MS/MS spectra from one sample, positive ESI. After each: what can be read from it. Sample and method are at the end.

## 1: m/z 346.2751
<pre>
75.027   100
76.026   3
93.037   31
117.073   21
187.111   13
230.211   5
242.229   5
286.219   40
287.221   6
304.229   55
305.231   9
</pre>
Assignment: No confident match or formula. Retention time: 624 s.

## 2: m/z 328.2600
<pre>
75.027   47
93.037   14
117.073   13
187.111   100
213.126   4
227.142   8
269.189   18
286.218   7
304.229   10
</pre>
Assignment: Unknown. Retention time: 626 s.

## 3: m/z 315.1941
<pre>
91.054   17
92.058   4
95.086   3
147.079   3 (C10H11O+)
149.023   3
150.027   4
187.075   3
187.111   100 (C13H15O+)
188.115   10
199.111   4 (C14H15O+)
227.143   5 (C16H19O+)
227.180   3 (C17H23+)
251.180   3
255.210   3
269.190   16 (C19H25O+)
315.194   32 (C20H27O3+ precursor)
</pre>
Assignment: Level 3: C20H26O3 | [M+H]+ | 1,4a-dimethyl-9-oxo-7-propan-2-yl-3,4,10,10a-tetrahydro-2H-phenanthrene-1-carboxylic acid or isomer | c1c(C(C)C)ccc2c1C(=O)CC1C(C)(C(=O)O)CCCC21C. Retention time: 629 s.

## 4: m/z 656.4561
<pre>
72.081   17 (C4H10N+)
86.097   22 (C5H12N+)
100.112   100 (C6H14N+)
101.116   3
146.117   6 (C7H16NO2+)
154.122   3
172.133   6 (C9H18NO2+)
200.164   3
210.148   6 (C12H20NO2+)
214.143   4
228.159   17 (C12H22NO3+)
285.216   31 (C15H29N2O3+)
299.232   57 (C16H31N2O3+)
300.235   5
327.226   58 (C15H29N5O3+•)
328.231   5
395.253   5 (C21H35N2O5+)
440.314   4
458.322   4
611.436   7 (C32H59N4O7+)
</pre>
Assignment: C33H62N5O8+; most likely C33H58N4O8 as [M+NH4]+. No structure assigned. Estimated probability 0.98. Retention time: 619 s.
Candidates for C33H58N4O8 [M+NH4]+, with the chance of each: CC(C)CC1NC(=O)C(C(C)C)NC(=O)CC(C)COC(=O)C(CC(C)C)N(C)C(=O)C(C(C)C)NC(=O)C(C(C)C)OC1=O (0.16); Sporidesmolide-I, CC(C)CC1N=C(O)C(C(C)C)N=C(O)C(C(C)C)OC(=O)C(CC(C)C)N(C)C(=O)C(C(C)C)N=C(O)C(C(C)C)OC1=O (0.07); something else (0.77)

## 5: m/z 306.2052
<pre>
69.070   4
75.026   2
154.049   44 (C7H8NO3+)
162.054   3 (C9H8NO2+)
168.065   18 (C8H10NO3+)
182.081   5 (C9H12NO3+)
196.096   11 (C10H14NO3+)
222.112   11 (C12H16NO3+)
236.127   2 (C13H18NO3+)
287.221   6
288.218   2
306.205   100 (C18H28NO3+ precursor)
</pre>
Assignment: Level 3: related to the [M+H]+ ion of 2-hydroxy-6,6a,8,10-tetramethyl-6,7,8,9,10,10a-hexahydroisochromeno[4,3-c]pyridin-1-one, CC1CC(C)C2c3c(ccn(O)c3=O)OC(C)C2(C)C1, with +C2H4 (+28.0313 Da). Likely C18H27NO3, observed as [M+H]+. Treat the relationship as a lead only. Retention time: 607 s.

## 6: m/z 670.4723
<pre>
86.097   35 (C5H12N+)
100.112   100 (C6H14N+)
146.117   7 (C7H16NO2+)
172.133   4
200.164   3
214.144   4 (C11H20NO3+)
228.159   17 (C12H22NO3+)
285.216   26 (C15H29N2O3+)
313.247   53
314.250   4
327.226   5
341.242   43
342.245   4
409.270   4
454.329   3
625.452   4 (C33H61N4O7+)
</pre>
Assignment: C34H64N5O8+; most likely C34H60N4O8 as [M+NH4]+. No structure assigned. Estimated probability 0.99. Retention time: 631 s.
Candidates for C34H60N4O8 [M+NH4]+, with the chance of each: Sporidesmolide II, CCC(C)C1N=C(O)C(C(C)C)OC(=O)C(CC(C)C)N(C)C(=O)C(C(C)C)N=C(O)C(C(C)C)OC(=O)C(CC(C)C)N=C1O (0.26); something else (0.74)

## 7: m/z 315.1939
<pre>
57.070   3
81.070   8
91.055   9
92.058   7
95.086   8
97.101   6
109.101   3
133.101   3
187.111   100 (C13H15O+)
188.116   9
199.111   7 (C14H15O+)
227.144   4
245.226   6
253.252   6
269.190   12 (C19H25O+)
315.194   33 (C20H27O3+ precursor)
</pre>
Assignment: Formula C20H26O3, ion [M+H]+. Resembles 1,4a-dimethyl-9-oxo-7-propan-2-yl-3,4,10,10a-tetrahydro-2H-phenanthrene-1-carboxylic acid (CC(C)c1ccc2c(c1)C(=O)CC1C(C)(C(=O)O)CCCC21C) but not peak for peak; possibly an isomer. Retention time: 640 s.

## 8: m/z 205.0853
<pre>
57.071   13 (C4H9+)
81.070   6 (C6H9+)
87.044   14 (C4H7O2+)
95.086   7
109.101   7
121.101   12 (C9H13+)
149.023   100 (C8H5O3+)
149.132   9
150.026   7
</pre>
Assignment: The ion is C12H13O3+. Class: Benzene and substituted derivatives. Estimated probability 1.00. Retention time: 616 s.

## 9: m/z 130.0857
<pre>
73.065   9 (C4H9O+)
74.097   7 (C4H12N+)
84.045   20 (C4H6NO+)
84.081   100 (C5H10N+)
87.004   25
88.005   11
88.076   22 (C4H10NO+)
88.113   4
89.060   33 (C4H9O2+)
97.010   9
110.027   4
113.933   5
113.964   66
115.964   17
130.086   48 (C6H12NO2+ precursor)
</pre>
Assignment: The ion is C6H12NO2+. Class: Carboxylic acids and derivatives. Estimated probability 1.00. Retention time: 624 s.

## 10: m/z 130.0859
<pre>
67.016   4
72.915   5
73.065   7 (C4H9O+)
84.081   100 (C5H10N+)
87.004   6
88.004   8
88.076   10 (C4H10NO+)
88.112   8
89.060   40 (C4H9O2+)
97.010   8
113.963   54
121.910   6
130.086   54 (C6H12NO2+ precursor)
</pre>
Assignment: The ion is C6H12NO2+. Class: Carboxylic acids and derivatives. Estimated probability 1.00. Retention time: 635 s.

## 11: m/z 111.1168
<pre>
55.055   16 (C4H7+)
58.985   5
67.055   11 (C5H7+)
69.070   100 (C5H9+)
83.086   7 (C6H11+)
91.054   7
93.070   9
97.010   7
</pre>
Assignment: The ion is C8H15+. Estimated probability 1.00. Retention time: 628 s.

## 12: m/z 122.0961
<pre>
76.022   2
79.018   2
79.055   4 (C6H7+)
81.070   10 (C6H9+)
94.065   2 (C6H8N+)
95.049   2
107.073   4 (C7H9N+•)
113.928   2
122.096   100 (C8H12N+ precursor)
</pre>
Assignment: The ion is C8H12N+. Estimated probability 0.99. Retention time: 620 s.

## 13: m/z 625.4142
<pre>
72.081   13 (C4H10N+)
86.097   100 (C5H12N+)
100.112   4
140.143   63 (C9H18N+)
154.122   3
172.133   18 (C9H18NO2+)
186.149   12 (C10H20NO2+)
187.112   4
214.143   18 (C11H20NO3+)
231.169   4
240.195   10 (C14H26NO2+)
268.191   11 (C15H26NO3+)
285.216   88 (C15H29N2O3+)
286.220   3
313.211   17 (C16H29N2O4+)
339.262   38
340.267   3
367.256   39 (C15H35N4O6+)
429.140   3
</pre>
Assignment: C32H57N4O8+; most likely C32H56N4O8 as [M+H]+. No structure assigned. Class: Peptidomimetics. Estimated probability 0.91. Retention time: 622 s.
Candidates for C32H56N4O8 [M+H]+, with the chance of each: Sporidesmolide-III, CC(C)CC1NC(=O)C(C(C)C)NC(=O)C(C(C)C)OC(=O)C(CC(C)C)NC(=O)C(C(C)C)NC(=O)C(C(C)C)OC1=O (0.43); something else (0.57)

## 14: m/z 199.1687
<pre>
55.055   3
69.070   100 (C5H9+)
72.045   3
74.097   38
83.086   5 (C6H11+)
100.076   10
107.086   3
111.117   53 (C8H15+)
114.971   4
117.960   6
158.154   11
</pre>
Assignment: C12H23O2+; most likely C12H22O2 as [M+H]+. No structure assigned. Estimated probability 0.97. Retention time: 616 s.

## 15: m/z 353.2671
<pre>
67.055   69 (C5H7+)
69.070   11 (C5H9+)
79.055   38 (C6H7+)
81.070   100 (C6H9+)
91.054   23 (C7H7+)
93.070   59 (C7H9+)
95.086   80 (C7H11+)
105.070   15 (C8H9+)
107.085   55 (C8H11+)
109.101   37 (C8H13+)
119.086   16 (C9H11+)
121.101   64 (C9H13+)
123.117   25 (C9H15+)
131.085   35 (C10H11+)
133.101   31 (C10H13+)
135.117   56 (C10H15+)
145.101   14 (C11H13+)
147.116   25 (C11H15+)
149.132   52 (C11H17+)
159.117   26 (C12H15+)
161.133   27 (C12H17+)
163.148   42 (C12H19+)
173.133   48 (C13H17+)
177.163   12 (C13H21+)
187.148   14 (C14H19+)
233.226   10 (C17H29+)
243.210   72 (C18H27+)
261.220   92 (C18H29O+)
</pre>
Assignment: [M+H]+ of MG 18:3, C21H36O4. Estimated probability 0.93. Retention time: 617 s.

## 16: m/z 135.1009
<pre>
73.065   100 (C4H9O+)
89.060   21 (C4H9O2+)
</pre>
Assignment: The ion is C6H15O3+. Class: Organooxygen compounds. Estimated probability 1.00. Retention time: 597 s.

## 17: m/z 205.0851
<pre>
57.071   9 (C4H9+)
87.044   17 (C4H7O2+)
95.086   16
109.101   21
121.101   8 (C9H13+)
149.023   100 (C8H5O3+)
149.133   9
150.027   6
198.044   5
</pre>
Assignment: The ion is C12H13O3+. Estimated probability 1.00. Retention time: 638 s.

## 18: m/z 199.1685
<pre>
55.055   4 (C4H7+)
69.070   100 (C5H9+)
72.045   4
74.097   46
81.070   3
83.086   6 (C6H11+)
96.961   5
100.076   5
111.117   46 (C8H15+)
114.972   4
117.960   13
128.951   7
135.945   4
158.154   15
163.149   4
181.124   3
</pre>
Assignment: C12H23O2+; most likely C12H22O2 as [M+H]+. No structure assigned. Estimated probability 0.95. Retention time: 605 s.

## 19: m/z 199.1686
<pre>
56.063   3
67.055   4
69.070   100 (C5H9+)
72.915   4
74.097   40
81.070   4
100.076   6
111.117   47 (C8H15+)
112.119   4
137.096   4 (C9H13O+)
141.065   4
158.155   5
180.997   4
</pre>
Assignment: C12H23O2+; most likely C12H22O2 as [M+H]+. No structure assigned. Estimated probability 0.95. Retention time: 638 s.

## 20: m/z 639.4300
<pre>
72.081   14 (C4H10N+)
86.097   20 (C5H12N+)
100.112   100 (C6H14N+)
146.117   4 (C7H16NO2+)
172.132   5 (C9H18NO2+)
200.164   5 (C11H22NO2+)
214.143   4
228.159   21 (C12H22NO3+)
263.236   7 (C18H31O+)
285.216   23 (C15H29N2O3+)
299.232   49 (C16H31N2O3+)
327.226   37 (C17H31N2O4+)
328.266   7
337.272   18 (C19H35N3O2+•)
338.275   5
346.275   13 (C22H36NO2+)
347.278   4
355.283   23 (C21H39O4+)
356.285   4
395.253   3
639.430   10 (C33H59N4O8+ precursor)
</pre>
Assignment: C33H59N4O8+; most likely C33H58N4O8 as [M+H]+. No structure assigned. Class: Peptidomimetics. Estimated probability 0.95. Retention time: 636 s.
Candidates for C33H58N4O8 [M+H]+, with the chance of each: Sporidesmolide-I, CC(C)CC1N=C(O)C(C(C)C)N=C(O)C(C(C)C)OC(=O)C(CC(C)C)N(C)C(=O)C(C(C)C)N=C(O)C(C(C)C)OC1=O (0.30); CC(C)CC1NC(=O)C(C(C)C)NC(=O)CC(C)COC(=O)C(CC(C)C)N(C)C(=O)C(C(C)C)NC(=O)C(C(C)C)OC1=O (0.15); something else (0.55)

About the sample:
The study covers: Bacteria, Fungi
Mass spectrometer: Q Exactive Plus
Setting: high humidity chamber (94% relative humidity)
Material: building material coupon swab
Study: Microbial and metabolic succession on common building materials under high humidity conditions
Tags: metabolomics, built environment
Repository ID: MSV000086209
